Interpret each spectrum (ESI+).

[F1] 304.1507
strong (>30%): 72.0811 [C4H10N+] 159.0765 [C6H11N2O3+] 173.0437 [C5H7N3O4+•]
medium (5-30%): 70.0655 [C4H8N+] 84.0809 [C5H10N+] 86.0965 [C5H12N+] 110.0715 [C5H8N3+] 113.0710 [C5H9N2O+] 118.0864 [C5H12NO2+] 129.1025 [C6H13N2O+] 130.0867 [C6H12NO2+] 141.0662 [C6H9N2O2+] 142.0501 [C6H8NO3+] 143.1182 [C7H15N2O+] 151.0756 [C9H11O2+] 156.0769 [C6H10N3O2+] 160.0800 175.1082 [C7H15N2O3+] 187.0716 [C7H11N2O4+]
weak (<5%): 159.0280 171.1130 [C8H15N2O2+] 189.1237 [C8H17N2O3+] 240.1344 [C11H18N3O3+ (loss of CH2O2 + H2O)]
Assignment: C12H22N3O6+; most likely C12H21N3O6 as [M+H]+. No structure assigned. Retention time: 0.5 min.

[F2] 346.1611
strong (>30%): 72.0812 [C4H10N+] 84.0809 [C5H10N+] 86.0965 [C5H12N+] 129.1025 [C6H13N2O+] 189.1237 [C8H17N2O3+]
medium (5-30%): 70.0292 [C3H4NO+] 70.0656 [C4H8N+] 84.0446 [C4H6NO+] 88.0395 [C3H6NO2+] 116.0710 [C5H10NO2+] 118.0866 [C5H12NO2+] 130.0506 [C5H8NO3+] 130.0869 [C6H12NO2+] 143.1185 [C7H15N2O+] 147.1131 [C6H15N2O2+] 171.1132 [C8H15N2O2+] 173.1291 [C8H17N2O2+] 185.0564 [C7H9N2O4+] 187.1086 [C8H15N2O3+] 199.1083 [C9H15N2O3+] 201.1242 [C9H17N2O3+] 210.0502 233.1138 [C9H17N2O5+] 240.1348 [C11H18N3O3+] 258.1458 [C11H20N3O4+ (loss of C3H4O3)] 282.1444 [C13H20N3O4+ (loss of CH2O2 + H2O)] 284.1247 [C12H18N3O5+ (loss of C2H6O2)] 304.1505 [C12H22N3O6+ (loss of C2H2O)]
Assignment: C14H24N3O7+; most likely C14H23N3O7 as [M+H]+. No structure assigned. Retention time: 0.5 min.
Possible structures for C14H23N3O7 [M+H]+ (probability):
  CC(=O)NCCCCC(NC(=O)C(CC(=O)O)NC(C)=O)C(=O)O (in silico): 15%
  something else: 85%

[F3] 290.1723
strong (>30%): 86.0965 [C5H12N+] 143.1182 [C7H15N2O+] 173.1288 [C8H17N2O2+] 204.1025
medium (5-30%): 70.0655 [C4H8N+] 72.0810 [C4H10N+] 74.0967 [C4H12N+] 82.0653 [C5H8N+] 84.0809 [C5H10N+] 85.0286 [C4H5O2+] 91.8886 102.0551 [C4H8NO2+] 120.0658 [C4H10NO3+] 129.0550 [C6H9O3+] 144.1216 146.1655 [C7H20N3+] 147.0445 [C9H7O2+] 171.1129 [C8H15N2O2+] 174.0386 184.0978 [C9H14NO3+] 187.0713 [C7H11N2O4+] 201.1238 [C9H17N2O3+ (loss of C3H7NO2)] 215.1397 [C10H19N2O3+ (loss of C2H5NO2)] 272.1605 [C12H22N3O4+ (loss of H2O)] 273.0537 275.1757 276.2086 277.7406
Assignment: C12H24N3O5+; most likely C12H23N3O5 as [M+H]+. No structure assigned. Retention time: 0.6 min.
Possible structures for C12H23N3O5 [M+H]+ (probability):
  Leu-Ser-Ala, CC(C)CC(N)C(=O)NC(CO)C(=O)NC(C)C(=O)O: 8%
  Ser-Leu-Ala, CC(C)CC(NC(=O)C(N)CO)C(=O)NC(C)C(=O)O: 7%
  Gly-Leu-Thr, CC(C)CC(NC(=O)CN)C(=O)NC(C(=O)O)C(C)O: 6%
  something else: 79%

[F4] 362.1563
strong (>30%): 72.0811 [C4H10N+] 84.0446 [C4H6NO+] 86.0966 [C5H12N+] 102.0551 [C4H8NO2+] 118.0865 [C5H12NO2+] 130.0503 [C5H8NO3+] 182.0453 [C8H8NO4+] 201.1239 [C9H17N2O3+] 217.0821 [C8H13N2O5+] 245.0770 [C9H13N2O6+]
medium (5-30%): 56.0500 [C3H6N+] 70.0291 [C3H4NO+] 70.0655 [C4H8N+] 84.0809 [C5H10N+] 87.0555 [C3H7N2O+] 88.0394 [C3H6NO2+] 120.0659 [C4H10NO3+] 129.1024 [C6H13N2O+] 133.0612 [C4H9N2O3+] 154.0501 [C7H8NO3+] 155.1182 [C8H15N2O+] 172.0606 [C7H10NO4+] 183.1132 [C9H15N2O2+] 199.0720 [C8H11N2O4+] 199.1083 [C9H15N2O3+] 228.0504 [C9H10NO6+] 229.1180 [C10H17N2O4+] 246.0806
Assignment: C14H24N3O8+; most likely C14H23N3O8 as [M+H]+. No structure assigned. Retention time: 0.5 min.
Possible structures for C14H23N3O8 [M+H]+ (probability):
  Asp-Glu-Val, CC(C)C(NC(=O)C(CCC(=O)O)NC(=O)C(N)CC(=O)O)C(=O)O: 45%
  something else: 55%

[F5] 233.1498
strong (>30%): 74.0603 [C3H8NO+] 97.0649 [C6H9O+] 111.0806 [C7H11O+] 132.1023 [C6H14NO2+]
medium (5-30%): 56.0500 [C3H6N+] 58.0656 [C3H8N+] 86.0965 [C5H12N+] 101.0710 [C4H9N2O+] 139.0758 [C8H11O2+ (loss of C2H10N2O2)] 143.1183 [C7H15N2O+ (loss of C3H6O3)] 187.1443 [C9H19N2O2+ (loss of CH2O2)] 193.9306 211.9413 215.1392 [C10H19N2O3+ (loss of H2O)] 233.1498 [precursor]
weak (<5%): 72.0812 [C4H10N+] 84.0810 [C5H10N+] 109.1014 [C8H13+] 153.0912 [C9H13O2+ (loss of CH8N2O2)] 157.0860 [C8H13O3+ (loss of C2H8N2O)]
Assignment: C10H21N2O4+; most likely C10H20N2O4 as [M+H]+. No structure assigned. Likely class: Carboxylic acids and derivatives. Retention time: 0.6 min.
Possible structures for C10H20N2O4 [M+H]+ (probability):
  Thr-Ile, CCC(C)C(NC(=O)C(N)C(C)O)C(=O)O: 7%
  Threonylleucine, CC(C)CC(NC(=O)C(N)C(C)O)C(=O)O: 6%
  something else: 87%

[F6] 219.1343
strong (>30%): 60.0449 [C2H6NO+] 86.0966 [C5H12N+] 132.1023 [C6H14NO2+ (loss of C3H5NO2)] 173.1288 [C8H17N2O2+ (loss of CH2O2)]
medium (5-30%): 74.0604 [C3H8NO+] 84.0809 [C5H10N+] 87.0554 [C3H7N2O+] 88.0394 90.9768 114.0665 120.0811 128.1073 [C7H14NO+ (loss of C2H5NO3)] 133.1057 172.9528 174.1322 201.1242 [C9H17N2O3+ (loss of H2O)] 219.1340 [precursor]
weak (<5%): 70.0655 [C4H8N+]
Assignment: [M+H]+ of Serylleucine (C9H18N2O4); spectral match. CC(C)CC(NC(=O)C(N)CO)C(=O)O The spectrum does not separate it from Ser-Ile (CCC(C)C(NC(=O)C(N)CO)C(=O)O). Retention time: 0.5 min.

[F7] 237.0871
strong (>30%): 94.0652 [C6H8N+] 136.0761 [C8H10NO+] 146.0603 [C9H8NO+ (loss of C2H5NO3)] 150.0552 [C8H8NO2+ (loss of C3H5NO2)] 174.0553 [C10H8NO2+ (loss of CH5NO2)] 192.0659 [C10H10NO3+ (loss of CH3NO)] 202.0504 [C11H8NO3+ (loss of H2O + NH3)]
medium (5-30%): 74.0967 84.0810 [C5H10N+] 90.9766 95.0856 97.0649 99.0078 [C4H3O3+] 109.1014 118.0652 [C8H8N+] 137.0795 137.0965 155.1068 163.0866 [C9H11N2O+ (loss of C2H2O3)] 164.0708 [C9H10NO2+ (loss of C2H3NO2)] 165.0914 175.0587 183.1022 190.0869 192.1023 193.0696 220.0605 [C11H10NO4+ (loss of NH3)] 237.0870 [precursor]
Assignment: Formula C11H12N2O4, ion [M+H]+. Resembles Formylkynurenine (NC(CC(=O)c1ccccc1NC=O)C(=O)O) but not peak for peak; possibly an isomer. Retention time: 0.5 min.

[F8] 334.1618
strong (>30%): 86.0966 [C5H12N+] 201.1239 [C9H17N2O3+]
medium (5-30%): 72.0812 [C4H10N+] 84.0809 [C5H10N+] 150.0588 155.1180 [C8H15N2O+] 159.0763 [C6H11N2O3+] 171.0766 [C7H11N2O3+] 184.0975 [C9H14NO3+] 202.1275 229.1186 [C10H17N2O4+]
weak (<5%): 183.1134 [C9H15N2O2+]
Assignment: C13H24N3O7+; most likely C13H23N3O7 as [M+H]+. No structure assigned. Retention time: 0.5 min.

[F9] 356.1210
strong (>30%): 178.0726 [C7H8N5O+] 224.0779 [C8H10N5O3+]
medium (5-30%): 70.0654 [C4H8N+] 84.0809 [C5H10N+] 179.0763 225.0817
weak (<5%): 116.0710 [C5H10NO2+] 129.1027 [C6H13N2O+]
Assignment: C13H18N5O7+; most likely C13H17N5O7 as [M+H]+. No structure assigned. Likely class: Purine nucleosides. Retention time: 0.5 min.
Possible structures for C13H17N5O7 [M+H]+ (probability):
  CC(Nc1nc(O)c2ncn(C3OC(CO)C(O)C3O)c2n1)C(=O)O: 39%
  CC(C(=O)O)C12N=CN(C3OC(CO)C(O)C3O)C1=NC(=N)NC2=O: 4%
  something else: 57%

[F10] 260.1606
strong (>30%): 84.0809 [C5H10N+] 86.0965 [C5H12N+] 197.1289 [C10H17N2O2+ (loss of CH5NO2)] 242.1498 [C11H20N3O3+ (loss of H2O)] 243.1340 [C11H19N2O4+ (loss of NH3)]
medium (5-30%): 70.0655 [C4H8N+] 83.0607 [C4H7N2+] 84.0447 [C4H6NO+] 86.0603 [C4H8NO+] 96.0445 [C5H6NO+] 101.0715 [C4H9N2O+] 102.0552 [C4H8NO2+] 111.0444 [C6H7O2+] 129.0663 [C5H9N2O2+] 129.1030 [C6H13N2O+] 130.0506 [C5H8NO3+] 130.0866 [C6H12NO2+] 130.9794 132.1024 [C6H14NO2+] 134.0450 [C4H8NO4+] 143.1181 [C7H15N2O+] 147.1134 [C6H15N2O2+] 156.1023 [C8H14NO2+] 186.1811 189.0700 196.1454 [C10H18N3O+ (loss of CH2O2 + H2O)] 206.0456 242.0666
Assignment: C11H22N3O4+; most likely C11H21N3O4 as [M+H]+. No structure assigned. Likely class: Carboxylic acids and derivatives. Retention time: 0.5 min.
Possible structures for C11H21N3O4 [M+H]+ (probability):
  Gln-Ile, CCC(C)C(NC(=O)C(N)CCC(N)=O)C(=O)O: 7%
  Gln-Leu, CC(C)CC(NC(=O)C(N)CCC(N)=O)C(=O)O: 6%
  something else: 87%

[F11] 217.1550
strong (>30%): 72.0811 [C4H10N+]
medium (5-30%): 55.0548 [C4H7+] 84.0809 112.0759 114.0665
weak (<5%): 118.0863 [C5H12NO2+ (loss of C5H9NO)] 172.9525 217.1549 [precursor]
Assignment: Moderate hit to Valylvaline, CC(C)C(N)C(=O)NC(C(=O)O)C(C)C; C10H20N2O3 as [M+H]+. The formula is firmer than the structure. Retention time: 0.5 min.

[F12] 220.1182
strong (>30%): 90.0550 [C3H8NO2+] 220.1180 [precursor]
medium (5-30%): 60.0449 72.0446 [C3H6NO+] 85.0649 [C5H9O+] 86.0965 [C5H12N+] 90.9767 98.0238 [C4H4NO2+] 103.0754 [C5H11O2+] 116.0345 [C4H6NO3+] 124.0761 [C7H10NO+ (loss of C2H8O4)] 132.1021 173.1284 175.0869 184.0973 [C9H14NO3+ (loss of 2 H2O)] 202.1079 [C9H16NO4+ (loss of H2O)]
weak (<5%): 95.0491 [C6H7O+] 142.0864 [C7H12NO2+ (loss of C2H6O3)] 158.0601
Assignment: Formula C9H17NO5, ion [M+H]+. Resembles pantothenic acid (C(O)(C(=O)NCCC(=O)O)C(C)(C)CO) but not peak for peak; possibly an isomer. Retention time: 0.6 min.

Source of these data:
Sample origin: Mus musculus
Mass spectrometer: Q Exactive
Preparation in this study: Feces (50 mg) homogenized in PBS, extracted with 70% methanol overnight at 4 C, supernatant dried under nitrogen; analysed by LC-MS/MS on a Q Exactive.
Run details: treatment: mono-colonized with Lactobacillus gasseri; material: feces
Dataset: Mono-Colonized GF Reporter Mice
